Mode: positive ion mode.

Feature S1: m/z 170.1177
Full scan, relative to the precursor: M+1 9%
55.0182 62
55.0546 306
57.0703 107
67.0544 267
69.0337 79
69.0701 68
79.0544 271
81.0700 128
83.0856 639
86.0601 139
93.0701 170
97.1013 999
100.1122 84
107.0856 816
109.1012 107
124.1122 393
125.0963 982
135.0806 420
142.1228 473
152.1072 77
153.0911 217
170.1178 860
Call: The ion is C9H16NO2+. Estimated probability 1.00. Retention 14.6 min. CE 30.
Peak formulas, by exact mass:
- 55.0182 = C3H3O+
- 55.0546 = C4H7+
- 57.0703 = C4H9+
- 67.0544 = C5H7+
- 69.0337 = C4H5O+
- 69.0701 = C5H9+
- 79.0544 = C6H7+ (C3H9NO2 lost)
- 81.0700 = C6H9+ (C3H7NO2 lost)
- 83.0856 = C6H11+ (C3H5NO2 lost)
- 86.0601 = C4H8NO+ (C5H8O lost)
- 93.0701 = C7H9+ (C2H7NO2 lost)
- 97.1013 = C7H13+ (C2H3NO2 lost)
- 100.1122 = C6H14N+ (C3H2O2 lost)
- 107.0856 = C8H11+ (CH5NO2 lost)
- 109.1012 = C8H13+ (CH3NO2 lost)
- 124.1122 = C8H14N+ (CH2O2 lost)
- 125.0963 = C8H13O+ (CH3NO lost)
- 135.0806 = C9H11O+ (H2O + NH3 lost)
- 142.1228 = C8H16NO+ (CO lost)
- 152.1072 = C9H14NO+ (H2O lost)
- 153.0911 = C9H13O2+ (NH3 lost)
- 170.1178 = precursor

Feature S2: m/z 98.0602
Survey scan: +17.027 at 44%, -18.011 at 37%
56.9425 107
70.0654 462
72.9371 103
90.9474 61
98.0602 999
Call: The ion is C5H8NO+. Possibly formed in the source. Estimated probability 0.99. Retention 14.6 min. CE 30.
Peak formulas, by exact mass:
- 70.0654 = C4H8N+ (CO lost)
- 98.0602 = precursor

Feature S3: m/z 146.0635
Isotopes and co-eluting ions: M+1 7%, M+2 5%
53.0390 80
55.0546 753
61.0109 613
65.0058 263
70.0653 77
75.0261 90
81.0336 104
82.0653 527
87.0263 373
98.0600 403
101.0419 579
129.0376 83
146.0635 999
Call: The ion is C6H12NOS+. Estimated probability 1.00. Retention 14.6 min. CE 30.
Peak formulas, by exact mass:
- 53.0390 = C4H5+ (C2H7NOS lost)
- 55.0546 = C4H7+ (C2H5NOS lost)
- 61.0109 = C2H5S+ (C4H7NO lost)
- 65.0058 = CH5OS+ (C5H7N lost)
- 70.0653 = C4H8N+ (C2H4OS lost)
- 75.0261 = C3H7S+ (C3H5NO lost)
- 81.0336 = C5H5O+ (CH7NS lost)
- 82.0653 = C5H8N+ (CH4OS lost)
- 87.0263 = C4H7S+ (C2H5NO lost)
- 98.0600 = C5H8NO+ (CH4S lost)
- 101.0419 = C5H9S+ (CH3NO lost)
- 129.0376 = C6H9OS+ (NH3 lost)
- 146.0635 = precursor

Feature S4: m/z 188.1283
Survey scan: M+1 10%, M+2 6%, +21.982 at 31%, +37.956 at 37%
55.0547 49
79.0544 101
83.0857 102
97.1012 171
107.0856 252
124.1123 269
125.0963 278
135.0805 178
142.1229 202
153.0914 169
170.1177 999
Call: The ion is C9H18NO3+. Estimated probability 1.00. Retention 14.6 min. CE 30.
Peak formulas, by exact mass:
- 55.0547 = C4H7+
- 79.0544 = C6H7+
- 83.0857 = C6H11+
- 97.1012 = C7H13+ (C2H5NO3 lost)
- 107.0856 = C8H11+ (CH7NO3 lost)
- 124.1123 = C8H14N+ (CH2O2 + H2O lost)
- 125.0963 = C8H13O+ (CH5NO2 lost)
- 135.0805 = C9H11O+ (2 H2O + NH3 lost)
- 142.1229 = C8H16NO+ (CH2O2 lost)
- 153.0914 = C9H13O2+ (H2O + NH3 lost)
- 170.1177 = C9H16NO2+ (H2O lost)

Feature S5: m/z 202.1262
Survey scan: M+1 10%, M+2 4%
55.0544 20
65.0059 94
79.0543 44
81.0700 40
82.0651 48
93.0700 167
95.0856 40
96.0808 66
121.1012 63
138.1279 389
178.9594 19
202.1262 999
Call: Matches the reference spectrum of 9-methanesulfinylnonanenitrile. Formula C10H19NOS, ion [M+H]+, structure C(CCCCC#N)CCCS(C)=O. Retention 14.6 min. CE 30.
Peak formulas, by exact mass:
- 79.0543 = C6H7+
- 81.0700 = C6H9+
- 82.0651 = C5H8N+
- 93.0700 = C7H9+
- 95.0856 = C7H11+
- 96.0808 = C6H10N+
- 121.1012 = C9H13+ (CH7NOS lost)
- 138.1279 = C9H16N+ (CH4OS lost)
- 202.1262 = precursor

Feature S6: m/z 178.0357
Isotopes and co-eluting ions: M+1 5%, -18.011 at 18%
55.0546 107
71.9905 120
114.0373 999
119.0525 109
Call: [M+H]+ of C6H11NOS2: sulforaphane, C[S+]([O-])CCCCN=C=S, or an isomer much like it. Estimated probability 0.96. Retention 14.6 min. CE 30.
Peak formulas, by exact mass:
- 55.0546 = C4H7+
- 71.9905 = C2H2NS+
- 114.0373 = C5H8NS+ (CH4OS lost)
- 119.0525 = C5H11OS+ (CHNS lost)
Ranked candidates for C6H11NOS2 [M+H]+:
- sulforaphane, C[S+]([O-])CCCCN=C=S 0.47
- none of these 0.53

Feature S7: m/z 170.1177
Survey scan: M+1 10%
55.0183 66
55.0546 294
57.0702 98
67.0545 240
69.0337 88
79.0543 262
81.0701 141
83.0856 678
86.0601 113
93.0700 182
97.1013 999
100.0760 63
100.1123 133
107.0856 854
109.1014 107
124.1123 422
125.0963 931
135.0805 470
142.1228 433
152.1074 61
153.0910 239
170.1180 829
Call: The ion is C9H16NO2+. Estimated probability 1.00. Retention 14.6 min. CE 30.
Peak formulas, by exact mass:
- 55.0183 = C3H3O+
- 55.0546 = C4H7+
- 57.0702 = C4H9+
- 67.0545 = C5H7+
- 69.0337 = C4H5O+
- 79.0543 = C6H7+ (C3H9NO2 lost)
- 81.0701 = C6H9+ (C3H7NO2 lost)
- 83.0856 = C6H11+ (C3H5NO2 lost)
- 86.0601 = C4H8NO+ (C5H8O lost)
- 93.0700 = C7H9+ (C2H7NO2 lost)
- 97.1013 = C7H13+ (C2H3NO2 lost)
- 100.0760 = C5H10NO+ (C4H6O lost)
- 100.1123 = C6H14N+ (C3H2O2 lost)
- 107.0856 = C8H11+ (CH5NO2 lost)
- 109.1014 = C8H13+ (CH3NO2 lost)
- 124.1123 = C8H14N+ (CH2O2 lost)
- 125.0963 = C8H13O+ (CH3NO lost)
- 135.0805 = C9H11O+ (H2O + NH3 lost)
- 142.1228 = C8H16NO+ (CO lost)
- 152.1074 = C9H14NO+ (H2O lost)
- 153.0910 = C9H13O2+ (NH3 lost)
- 170.1180 = precursor

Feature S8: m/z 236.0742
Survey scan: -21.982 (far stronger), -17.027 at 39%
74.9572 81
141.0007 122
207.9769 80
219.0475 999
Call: The ion is C12H14NO2S+. Estimated probability 0.93. Retention 14.6 min. CE 30.
Peak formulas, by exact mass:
- 141.0007 = C6H5O2S+ (C6H9N lost)
- 219.0475 = C12H11O2S+ (NH3 lost)

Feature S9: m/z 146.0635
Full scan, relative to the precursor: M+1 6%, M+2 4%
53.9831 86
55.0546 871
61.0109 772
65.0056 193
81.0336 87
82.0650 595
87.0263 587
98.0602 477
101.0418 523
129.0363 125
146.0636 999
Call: The ion is C6H12NOS+. Estimated probability 1.00. Retention 14.7 min. CE 30.
Peak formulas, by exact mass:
- 55.0546 = C4H7+ (C2H5NOS lost)
- 61.0109 = C2H5S+ (C4H7NO lost)
- 65.0056 = CH5OS+ (C5H7N lost)
- 81.0336 = C5H5O+ (CH7NS lost)
- 82.0650 = C5H8N+ (CH4OS lost)
- 87.0263 = C4H7S+ (C2H5NO lost)
- 98.0602 = C5H8NO+ (CH4S lost)
- 101.0418 = C5H9S+ (CH3NO lost)
- 129.0363 = C6H9OS+ (NH3 lost)
- 146.0636 = precursor

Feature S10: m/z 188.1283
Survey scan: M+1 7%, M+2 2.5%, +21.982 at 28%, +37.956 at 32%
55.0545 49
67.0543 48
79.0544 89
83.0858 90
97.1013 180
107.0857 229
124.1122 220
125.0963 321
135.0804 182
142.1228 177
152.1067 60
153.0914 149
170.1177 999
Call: Level 3: related to the [M+H]+ ion of Azelaic acid, O=C(O)CCCCCCCC(=O)O, with +HN -O (-0.9840 Da). That gives C9H17NO3 ([M+H]+). Treat the relationship as a lead only. Retention 14.7 min. CE 30.
Peak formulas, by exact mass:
- 55.0545 = C4H7+
- 67.0543 = C5H7+
- 79.0544 = C6H7+
- 83.0858 = C6H11+
- 97.1013 = C7H13+ (C2H5NO3 lost)
- 107.0857 = C8H11+ (CH7NO3 lost)
- 124.1122 = C8H14N+ (CH2O2 + H2O lost)
- 125.0963 = C8H13O+ (CH5NO2 lost)
- 135.0804 = C9H11O+ (2 H2O + NH3 lost)
- 142.1228 = C8H16NO+ (CH2O2 lost)
- 152.1067 = C9H14NO+ (2 H2O lost)
- 153.0914 = C9H13O2+ (H2O + NH3 lost)
- 170.1177 = C9H16NO2+ (H2O lost)

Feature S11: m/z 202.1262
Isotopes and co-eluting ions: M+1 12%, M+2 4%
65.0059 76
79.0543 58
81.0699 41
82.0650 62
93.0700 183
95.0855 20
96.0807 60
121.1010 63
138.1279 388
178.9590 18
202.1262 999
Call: C10H19NOS, seen as [M+H]+. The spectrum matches 9-methanesulfinylnonanenitrile, C(#N)CCCCCCCCS(C)=O (MSI level 2). Retention 14.7 min. CE 30.
Peak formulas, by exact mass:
- 79.0543 = C6H7+
- 81.0699 = C6H9+
- 82.0650 = C5H8N+
- 93.0700 = C7H9+
- 95.0855 = C7H11+
- 96.0807 = C6H10N+
- 121.1010 = C9H13+ (CH7NOS lost)
- 138.1279 = C9H16N+ (CH4OS lost)
- 202.1262 = precursor

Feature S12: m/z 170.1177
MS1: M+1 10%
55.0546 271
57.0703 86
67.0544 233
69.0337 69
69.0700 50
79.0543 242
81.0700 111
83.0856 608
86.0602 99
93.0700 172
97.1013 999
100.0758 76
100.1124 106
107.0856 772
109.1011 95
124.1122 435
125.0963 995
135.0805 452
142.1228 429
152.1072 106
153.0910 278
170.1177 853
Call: The ion is C9H16NO2+. Estimated probability 1.00. Retention 14.7 min. CE 30.
Peak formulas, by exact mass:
- 55.0546 = C4H7+
- 57.0703 = C4H9+
- 67.0544 = C5H7+
- 69.0337 = C4H5O+
- 69.0700 = C5H9+
- 79.0543 = C6H7+ (C3H9NO2 lost)
- 81.0700 = C6H9+ (C3H7NO2 lost)
- 83.0856 = C6H11+ (C3H5NO2 lost)
- 86.0602 = C4H8NO+ (C5H8O lost)
- 93.0700 = C7H9+ (C2H7NO2 lost)
- 97.1013 = C7H13+ (C2H3NO2 lost)
- 100.0758 = C5H10NO+ (C4H6O lost)
- 100.1124 = C6H14N+ (C3H2O2 lost)
- 107.0856 = C8H11+ (CH5NO2 lost)
- 109.1011 = C8H13+ (CH3NO2 lost)
- 124.1122 = C8H14N+ (CH2O2 lost)
- 125.0963 = C8H13O+ (CH3NO lost)
- 135.0805 = C9H11O+ (H2O + NH3 lost)
- 142.1228 = C8H16NO+ (CO lost)
- 152.1072 = C9H14NO+ (H2O lost)
- 153.0910 = C9H13O2+ (NH3 lost)
- 170.1177 = precursor

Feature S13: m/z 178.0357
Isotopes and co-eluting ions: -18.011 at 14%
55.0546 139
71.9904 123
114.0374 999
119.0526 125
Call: [M+H]+ of C6H11NOS2: sulforaphane, C[S+]([O-])CCCCN=C=S, or an isomer much like it. Estimated probability 0.96. Retention 14.7 min. CE 30.
Peak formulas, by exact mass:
- 55.0546 = C4H7+
- 71.9904 = C2H2NS+
- 114.0374 = C5H8NS+ (CH4OS lost)
- 119.0526 = C5H11OS+ (CHNS lost)
Ranked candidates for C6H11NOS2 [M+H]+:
- sulforaphane, C[S+]([O-])CCCCN=C=S 0.47
- none of these 0.53

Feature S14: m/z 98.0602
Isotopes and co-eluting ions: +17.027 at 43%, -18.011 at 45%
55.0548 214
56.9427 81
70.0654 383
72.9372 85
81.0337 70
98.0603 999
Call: The ion is C5H8NO+. Possibly formed in the source. Estimated probability 1.00. Retention 14.7 min. CE 30.
Peak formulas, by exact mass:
- 55.0548 = C4H7+ (HNCO lost)
- 70.0654 = C4H8N+ (CO lost)
- 81.0337 = C5H5O+ (NH3 lost)
- 98.0603 = precursor

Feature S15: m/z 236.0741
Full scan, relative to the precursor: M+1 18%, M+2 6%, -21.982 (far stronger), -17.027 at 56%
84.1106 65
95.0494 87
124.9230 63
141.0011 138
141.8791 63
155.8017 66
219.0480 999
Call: Diphenylsulfone, O=S(=O)(c1ccccc1)c1ccccc1; C12H10O2S, [M+NH4]+. No standard was run. Estimated probability 0.94. Retention 14.7 min. CE 30.
Peak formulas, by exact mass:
- 95.0494 = C6H7O+
- 141.0011 = C6H5O2S+ (C6H9N lost)
- 219.0480 = C12H11O2S+ (NH3 lost)
Ranked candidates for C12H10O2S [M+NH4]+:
- Diphenylsulfone, O=S(=O)(c1ccccc1)c1ccccc1 0.94
- none of these 0.06

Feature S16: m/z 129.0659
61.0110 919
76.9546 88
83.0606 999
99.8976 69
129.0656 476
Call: The ion is C5H9N2O2+. Estimated probability 0.92. Retention 14.7 min. CE 30.
Peak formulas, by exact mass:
- 83.0606 = C4H7N2+ (CH2O2 lost)
- 129.0656 = precursor

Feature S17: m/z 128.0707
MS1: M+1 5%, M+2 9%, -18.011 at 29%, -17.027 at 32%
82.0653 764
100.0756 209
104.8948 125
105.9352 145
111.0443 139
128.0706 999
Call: C6H10NO2+; most likely C6H9NO2 as [M+H]+. No structure assigned. Likely class: Carboxylic acids and derivatives. Estimated probability 0.73. Retention 14.7 min. CE 30.
Peak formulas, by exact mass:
- 82.0653 = C5H8N+ (CH2O2 lost)
- 100.0756 = C5H10NO+ (CO lost)
- 111.0443 = C6H7O2+ (NH3 lost)
- 128.0706 = precursor
Ranked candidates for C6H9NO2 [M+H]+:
- 3-amino-5-ethylideneoxolan-2-one, CC=C1CC(N)C(=O)O1 0.14
- none of these 0.86

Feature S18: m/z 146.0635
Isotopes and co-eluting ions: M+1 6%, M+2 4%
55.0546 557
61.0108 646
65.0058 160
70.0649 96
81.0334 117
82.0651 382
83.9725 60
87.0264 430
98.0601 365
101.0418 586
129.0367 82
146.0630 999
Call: The ion is C6H12NOS+. Estimated probability 1.00. Retention 14.7 min. CE 30.
Peak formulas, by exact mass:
- 55.0546 = C4H7+ (C2H5NOS lost)
- 61.0108 = C2H5S+ (C4H7NO lost)
- 65.0058 = CH5OS+ (C5H7N lost)
- 70.0649 = C4H8N+ (C2H4OS lost)
- 81.0334 = C5H5O+ (CH7NS lost)
- 82.0651 = C5H8N+ (CH4OS lost)
- 87.0264 = C4H7S+ (C2H5NO lost)
- 98.0601 = C5H8NO+ (CH4S lost)
- 101.0418 = C5H9S+ (CH3NO lost)
- 129.0367 = C6H9OS+ (NH3 lost)
- 146.0630 = precursor

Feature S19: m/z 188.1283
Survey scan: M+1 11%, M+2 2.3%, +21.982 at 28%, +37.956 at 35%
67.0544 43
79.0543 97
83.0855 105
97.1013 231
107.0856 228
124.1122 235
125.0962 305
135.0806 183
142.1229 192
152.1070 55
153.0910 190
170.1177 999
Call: C9H18NO3+; most likely C9H17NO3 as [M+H]+. No structure assigned. Estimated probability 0.98. Retention 14.7 min. CE 30.
Peak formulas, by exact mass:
- 67.0544 = C5H7+
- 79.0543 = C6H7+
- 83.0855 = C6H11+
- 97.1013 = C7H13+ (C2H5NO3 lost)
- 107.0856 = C8H11+ (CH7NO3 lost)
- 124.1122 = C8H14N+ (CH2O2 + H2O lost)
- 125.0962 = C8H13O+ (CH5NO2 lost)
- 135.0806 = C9H11O+ (2 H2O + NH3 lost)
- 142.1229 = C8H16NO+ (CH2O2 lost)
- 152.1070 = C9H14NO+ (2 H2O lost)
- 153.0910 = C9H13O2+ (H2O + NH3 lost)
- 170.1177 = C9H16NO2+ (H2O lost)
Ranked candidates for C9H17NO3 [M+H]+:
- 9-amino-9-oxononanoic acid, NC(=O)CCCCCCCC(=O)O 0.33
- 8-amino-7-oxononanoic acid, CC(N)C(=O)CCCCCC(=O)O 0.07
- 8-amino-2-methyl-8-oxooctanoic acid, CC(CCCCCC(N)=O)C(=O)O 0.05
- none of these 0.55

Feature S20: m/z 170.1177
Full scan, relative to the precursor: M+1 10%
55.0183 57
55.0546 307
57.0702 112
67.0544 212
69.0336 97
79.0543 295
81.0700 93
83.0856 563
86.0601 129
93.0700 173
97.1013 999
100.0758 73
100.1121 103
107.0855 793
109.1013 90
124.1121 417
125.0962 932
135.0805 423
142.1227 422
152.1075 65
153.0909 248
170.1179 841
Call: The ion is C9H16NO2+. Estimated probability 1.00. Retention 14.7 min. CE 30.
Peak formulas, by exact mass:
- 55.0183 = C3H3O+
- 55.0546 = C4H7+
- 57.0702 = C4H9+
- 67.0544 = C5H7+
- 69.0336 = C4H5O+
- 79.0543 = C6H7+ (C3H9NO2 lost)
- 81.0700 = C6H9+ (C3H7NO2 lost)
- 83.0856 = C6H11+ (C3H5NO2 lost)
- 86.0601 = C4H8NO+ (C5H8O lost)
- 93.0700 = C7H9+ (C2H7NO2 lost)
- 97.1013 = C7H13+ (C2H3NO2 lost)
- 100.0758 = C5H10NO+ (C4H6O lost)
- 100.1121 = C6H14N+ (C3H2O2 lost)
- 107.0855 = C8H11+ (CH5NO2 lost)
- 109.1013 = C8H13+ (CH3NO2 lost)
- 124.1121 = C8H14N+ (CH2O2 lost)
- 125.0962 = C8H13O+ (CH3NO lost)
- 135.0805 = C9H11O+ (H2O + NH3 lost)
- 142.1227 = C8H16NO+ (CO lost)
- 152.1075 = C9H14NO+ (H2O lost)
- 153.0909 = C9H13O2+ (NH3 lost)
- 170.1179 = precursor

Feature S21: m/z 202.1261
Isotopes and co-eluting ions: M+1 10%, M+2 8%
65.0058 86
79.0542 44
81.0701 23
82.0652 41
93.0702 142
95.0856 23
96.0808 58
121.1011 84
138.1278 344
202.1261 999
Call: Neutral formula C10H19NOS ([M+H]+); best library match 9-methanesulfinylnonanenitrile, SMILES CS(=O)CCCCCCCCC#N. Retention 14.7 min. CE 30.
Peak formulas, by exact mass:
- 79.0542 = C6H7+
- 81.0701 = C6H9+
- 82.0652 = C5H8N+
- 93.0702 = C7H9+
- 95.0856 = C7H11+
- 96.0808 = C6H10N+
- 121.1011 = C9H13+ (CH7NOS lost)
- 138.1278 = C9H16N+ (CH4OS lost)
- 202.1261 = precursor

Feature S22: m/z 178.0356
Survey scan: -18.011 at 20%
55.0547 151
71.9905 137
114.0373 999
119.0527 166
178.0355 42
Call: [M+H]+ of C6H11NOS2: sulforaphane, C[S+]([O-])CCCCN=C=S, or an isomer much like it. Estimated probability 0.96. Retention 14.8 min. CE 30.
Peak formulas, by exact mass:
- 55.0547 = C4H7+
- 71.9905 = C2H2NS+
- 114.0373 = C5H8NS+ (CH4OS lost)
- 119.0527 = C5H11OS+ (CHNS lost)
- 178.0355 = precursor
Ranked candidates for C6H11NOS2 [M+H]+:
- sulforaphane, C[S+]([O-])CCCCN=C=S 0.47
- none of these 0.53

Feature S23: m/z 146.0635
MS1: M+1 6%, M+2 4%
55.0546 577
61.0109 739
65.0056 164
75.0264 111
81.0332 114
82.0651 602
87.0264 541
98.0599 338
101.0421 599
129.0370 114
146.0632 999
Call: The ion is C6H12NOS+. Estimated probability 1.00. Retention 14.8 min. CE 30.
Peak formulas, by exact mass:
- 55.0546 = C4H7+ (C2H5NOS lost)
- 61.0109 = C2H5S+ (C4H7NO lost)
- 65.0056 = CH5OS+ (C5H7N lost)
- 75.0264 = C3H7S+ (C3H5NO lost)
- 81.0332 = C5H5O+ (CH7NS lost)
- 82.0651 = C5H8N+ (CH4OS lost)
- 87.0264 = C4H7S+ (C2H5NO lost)
- 98.0599 = C5H8NO+ (CH4S lost)
- 101.0421 = C5H9S+ (CH3NO lost)
- 129.0370 = C6H9OS+ (NH3 lost)
- 146.0632 = precursor

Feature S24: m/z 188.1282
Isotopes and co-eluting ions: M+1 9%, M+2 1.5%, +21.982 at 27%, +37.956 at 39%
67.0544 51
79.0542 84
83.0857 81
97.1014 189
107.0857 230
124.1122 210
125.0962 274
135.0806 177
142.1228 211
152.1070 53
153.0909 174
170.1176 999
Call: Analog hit: Azelaic acid | O=C(O)CCCCCCCC(=O)O | [M+H]+ | delta -0.9840 | +HN -O. Likely C9H17NO3, observed as [M+H]+. The formula is firmer than the structure. Retention 14.8 min. CE 30.
Peak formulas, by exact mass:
- 67.0544 = C5H7+
- 79.0542 = C6H7+
- 83.0857 = C6H11+
- 97.1014 = C7H13+ (C2H5NO3 lost)
- 107.0857 = C8H11+ (CH7NO3 lost)
- 124.1122 = C8H14N+ (CH2O2 + H2O lost)
- 125.0962 = C8H13O+ (CH5NO2 lost)
- 135.0806 = C9H11O+ (2 H2O + NH3 lost)
- 142.1228 = C8H16NO+ (CH2O2 lost)
- 152.1070 = C9H14NO+ (2 H2O lost)
- 153.0909 = C9H13O2+ (H2O + NH3 lost)
- 170.1176 = C9H16NO2+ (H2O lost)

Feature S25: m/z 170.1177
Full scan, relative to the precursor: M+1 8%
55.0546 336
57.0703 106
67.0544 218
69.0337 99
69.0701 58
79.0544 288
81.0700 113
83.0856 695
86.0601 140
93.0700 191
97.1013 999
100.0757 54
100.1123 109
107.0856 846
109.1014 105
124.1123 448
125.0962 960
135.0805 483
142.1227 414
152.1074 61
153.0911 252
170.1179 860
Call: The ion is C9H16NO2+. Estimated probability 1.00. Retention 14.8 min. CE 30.
Peak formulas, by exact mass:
- 55.0546 = C4H7+
- 57.0703 = C4H9+
- 67.0544 = C5H7+
- 69.0337 = C4H5O+
- 69.0701 = C5H9+
- 79.0544 = C6H7+ (C3H9NO2 lost)
- 81.0700 = C6H9+ (C3H7NO2 lost)
- 83.0856 = C6H11+ (C3H5NO2 lost)
- 86.0601 = C4H8NO+ (C5H8O lost)
- 93.0700 = C7H9+ (C2H7NO2 lost)
- 97.1013 = C7H13+ (C2H3NO2 lost)
- 100.0757 = C5H10NO+ (C4H6O lost)
- 100.1123 = C6H14N+ (C3H2O2 lost)
- 107.0856 = C8H11+ (CH5NO2 lost)
- 109.1014 = C8H13+ (CH3NO2 lost)
- 124.1123 = C8H14N+ (CH2O2 lost)
- 125.0962 = C8H13O+ (CH3NO lost)
- 135.0805 = C9H11O+ (H2O + NH3 lost)
- 142.1227 = C8H16NO+ (CO lost)
- 152.1074 = C9H14NO+ (H2O lost)
- 153.0911 = C9H13O2+ (NH3 lost)
- 170.1179 = precursor

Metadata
Organism: Arabidopsis thaliana
MS platform: Thermo Q Exactive HF hybrid Orbitrap
Material: plant tissue
Method: HILIC amide, positive mode
Dataset: Arabidopsis Nit1 knockout metabolomics
